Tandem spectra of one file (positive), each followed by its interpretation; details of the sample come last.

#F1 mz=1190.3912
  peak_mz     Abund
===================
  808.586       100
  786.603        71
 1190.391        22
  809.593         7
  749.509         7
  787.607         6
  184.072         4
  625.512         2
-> Unassigned. Elutes at 413 s.

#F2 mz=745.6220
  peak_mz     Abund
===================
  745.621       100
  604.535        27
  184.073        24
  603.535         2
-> Ion C42H86N2O6P+, likely [M+H]+ of C42H85N2O6P; structure open. Estimated probability 0.95. Elutes at 414 s.
Fragment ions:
  184.073: C5H15NO4P+
  745.621: precursor

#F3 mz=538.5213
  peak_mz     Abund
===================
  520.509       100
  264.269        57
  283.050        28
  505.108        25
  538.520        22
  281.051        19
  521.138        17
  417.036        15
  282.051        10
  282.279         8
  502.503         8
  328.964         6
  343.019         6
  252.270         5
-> Level 3: Cer 18:1;O2/16:0 | C34H67NO3 | [M+H]+. Elutes at 416 s.
Fragment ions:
  252.270: C17H34N+
  264.269: C18H34N+
  282.279: C18H36NO+
  520.509: C34H66NO2+ (loss of H2O)
  538.520: precursor

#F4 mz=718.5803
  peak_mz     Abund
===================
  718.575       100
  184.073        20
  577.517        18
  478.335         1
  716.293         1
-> Ion C40H81NO7P+, likely [M+H]+ of C40H80NO7P; structure open. Likely class: Glycerophospholipids. Estimated probability 0.99. Elutes at 417 s.
Fragment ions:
  184.073: C5H15NO4P+
  577.517: C37H69O4+
  718.575: precursor

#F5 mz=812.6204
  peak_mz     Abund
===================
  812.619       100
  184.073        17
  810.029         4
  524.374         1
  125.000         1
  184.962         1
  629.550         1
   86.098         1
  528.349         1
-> Lipid: PC 38:3 (C46H86NO8P, [M+H]+). Only the total of carbons and double bonds is known. Elutes at 425 s.
Fragment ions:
  125.000: C2H6O4P+
  184.073: C5H15NO4P+
  524.374: C26H55NO7P+
  812.619: precursor

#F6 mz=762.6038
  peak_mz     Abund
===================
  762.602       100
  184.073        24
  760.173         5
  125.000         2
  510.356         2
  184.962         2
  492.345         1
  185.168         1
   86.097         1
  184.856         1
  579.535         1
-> Fragments are those of a phosphatidylcholine. Mass fits PC 34:0, C42H84NO8P, as [M+H]+. Elutes at 429 s.
Fragment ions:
  86.097: C5H12N+
  125.000: C2H6O4P+
  184.073: C5H15NO4P+
  492.345: C25H51NO6P+
  510.356: C25H53NO7P+
  762.602: precursor

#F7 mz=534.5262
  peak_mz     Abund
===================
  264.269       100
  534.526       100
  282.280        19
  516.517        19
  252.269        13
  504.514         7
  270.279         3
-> The ion is C35H68NO2+. Likely class: Sphingolipids. Estimated probability 1.00. Elutes at 431 s.
Fragment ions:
  252.269: C17H34N+
  264.269: C18H34N+
  282.280: C18H36NO+
  504.514: C34H66NO+ (loss of CH2O)
  516.517: C35H66NO+ (loss of H2O)
  534.526: precursor

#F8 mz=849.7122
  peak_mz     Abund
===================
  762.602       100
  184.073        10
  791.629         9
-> The ion is C47H98N2O8P+. Estimated probability 0.96. Elutes at 432 s.
Fragment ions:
  184.073: C5H15NO4P+
  762.602: C42H85NO8P+ (loss of C5H13N)
  791.629: C43H88N2O8P+ (loss of C4H10)

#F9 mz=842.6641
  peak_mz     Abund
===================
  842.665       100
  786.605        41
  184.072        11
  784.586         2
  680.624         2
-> Ion C48H93NO8P+, likely [M+H]+ of C48H92NO8P; structure open. Estimated probability 0.92. Elutes at 435 s.
Fragment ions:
  184.072: C5H15NO4P+
  784.586: C44H83NO8P+ (loss of C4H10)
  786.605: C44H85NO8P+ (loss of C4H8)
  842.665: precursor

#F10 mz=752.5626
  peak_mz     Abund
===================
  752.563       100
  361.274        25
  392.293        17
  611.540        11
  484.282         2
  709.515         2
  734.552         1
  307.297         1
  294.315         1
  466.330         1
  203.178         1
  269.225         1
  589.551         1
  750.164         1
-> [M+H]+ of PE O-38:5, C43H78NO7P. Estimated probability 0.99. Elutes at 442 s.
Fragment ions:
  307.297: C21H39O+
  361.274: C23H37O3+
  484.282: C25H43NO6P+
  611.540: C41H71O3+
  709.515: C41H74O7P+ (loss of C2H5N)
  734.552: C43H77NO6P+ (loss of H2O)
  752.563: precursor

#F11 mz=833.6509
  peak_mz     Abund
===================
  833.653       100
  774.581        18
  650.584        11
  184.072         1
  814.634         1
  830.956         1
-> [M+Na]+ of SM 42:3;O2, C47H91N2O6P. Estimated probability 1.00. Elutes at 443 s.
Fragment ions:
  774.581: C44H82NNaO6P+ (loss of C3H9N)
  833.653: precursor

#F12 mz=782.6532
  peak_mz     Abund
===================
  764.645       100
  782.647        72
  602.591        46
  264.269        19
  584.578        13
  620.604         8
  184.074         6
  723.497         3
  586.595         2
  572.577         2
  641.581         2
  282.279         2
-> Ion C46H88NO8+, likely [M+H]+ of C46H87NO8; structure open. Estimated probability 0.96. Elutes at 449 s.
Fragment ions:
  264.269: C18H34N+
  584.578: C40H74NO+
  602.591: C40H76NO2+
  764.645: C46H86NO7+ (loss of H2O)
  782.647: precursor

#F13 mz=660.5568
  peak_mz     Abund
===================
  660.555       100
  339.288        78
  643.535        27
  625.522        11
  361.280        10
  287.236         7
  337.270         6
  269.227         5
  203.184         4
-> Ion C41H74NO5+, likely [M+NH4]+ of C41H70O5; structure open. Estimated probability 1.00. Elutes at 462 s.
Fragment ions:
  269.227: C20H29+
  287.236: C20H31O+
  339.288: C21H39O3+
  625.522: C41H69O4+ (loss of H2O + NH3)
  660.555: precursor

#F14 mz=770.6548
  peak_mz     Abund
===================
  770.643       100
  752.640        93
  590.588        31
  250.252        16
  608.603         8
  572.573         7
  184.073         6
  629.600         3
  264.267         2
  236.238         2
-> Ion C45H88NO8+, likely [M+H]+ of C45H87NO8; structure open. Estimated probability 0.98. Elutes at 464 s.
Fragment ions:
  250.252: C17H32N+
  572.573: C39H74NO+
  590.588: C39H76NO2+
  752.640: C45H86NO7+ (loss of H2O)
  770.643: precursor

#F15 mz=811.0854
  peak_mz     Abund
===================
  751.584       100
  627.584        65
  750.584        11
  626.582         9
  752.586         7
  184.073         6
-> Unknown. Elutes at 465 s.

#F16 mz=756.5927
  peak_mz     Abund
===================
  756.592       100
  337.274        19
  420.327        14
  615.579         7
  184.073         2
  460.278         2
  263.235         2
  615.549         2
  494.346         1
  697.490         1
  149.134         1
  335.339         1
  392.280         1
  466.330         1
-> The ion is C43H83NO7P+. Estimated probability 1.00. Elutes at 475 s.
Fragment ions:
  184.073: C5H15NO4P+
  263.235: C18H31O+
  337.274: C21H37O3+
  420.327: C22H47NO4P+
  460.278: C23H43NO6P+
  615.549: C37H76O4P+
  756.592: precursor

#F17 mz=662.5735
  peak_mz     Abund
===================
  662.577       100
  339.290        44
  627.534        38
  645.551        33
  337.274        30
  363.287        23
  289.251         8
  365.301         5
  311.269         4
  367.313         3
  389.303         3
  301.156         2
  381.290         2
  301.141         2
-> diacylglycerol; DG 38:4; C41H72O5; [M+NH4]+. Elutes at 477 s.
Fragment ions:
  289.251: C20H33O+
  337.274: C21H37O3+
  339.290: C21H39O3+
  363.287: C23H39O3+
  389.303: C25H41O3+
  627.534: C41H71O4+ (loss of H2O + NH3)
  662.577: precursor

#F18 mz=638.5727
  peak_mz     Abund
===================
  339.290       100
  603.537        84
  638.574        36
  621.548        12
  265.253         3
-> Ion C39H76NO5+, likely [M+NH4]+ of C39H72O5; structure open. Estimated probability 1.00. Elutes at 485 s.
Fragment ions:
  339.290: C21H39O3+
  603.537: C39H71O4+ (loss of H2O + NH3)
  621.548: C39H73O5+ (loss of NH3)
  638.574: precursor

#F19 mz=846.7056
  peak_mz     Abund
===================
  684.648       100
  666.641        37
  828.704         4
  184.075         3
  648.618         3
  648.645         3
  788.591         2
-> Ion C48H96NO10+, likely [M+H]+ of C48H95NO10; structure open. Estimated probability 0.97. Elutes at 488 s.
Fragment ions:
  666.641: C42H84NO4+
  684.648: C42H86NO5+

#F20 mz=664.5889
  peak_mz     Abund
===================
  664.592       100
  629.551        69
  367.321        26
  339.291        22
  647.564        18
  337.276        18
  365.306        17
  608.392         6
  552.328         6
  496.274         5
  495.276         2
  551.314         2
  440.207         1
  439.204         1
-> The ion is C41H78NO5+. Likely class: Glycerolipids. Estimated probability 1.00. Elutes at 494 s.
Fragment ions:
  339.291: C21H39O3+
  365.306: C23H41O3+
  367.321: C23H43O3+
  629.551: C41H73O4+ (loss of H2O + NH3)
  647.564: C41H75O5+ (loss of NH3)
  664.592: precursor

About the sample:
Source: Mus musculus
Run details: strain: C57BL/6; material: plasma; time: 24 weeks of age; treatment: high-fat diet plus streptozotocin, diet reversed to control
Dataset: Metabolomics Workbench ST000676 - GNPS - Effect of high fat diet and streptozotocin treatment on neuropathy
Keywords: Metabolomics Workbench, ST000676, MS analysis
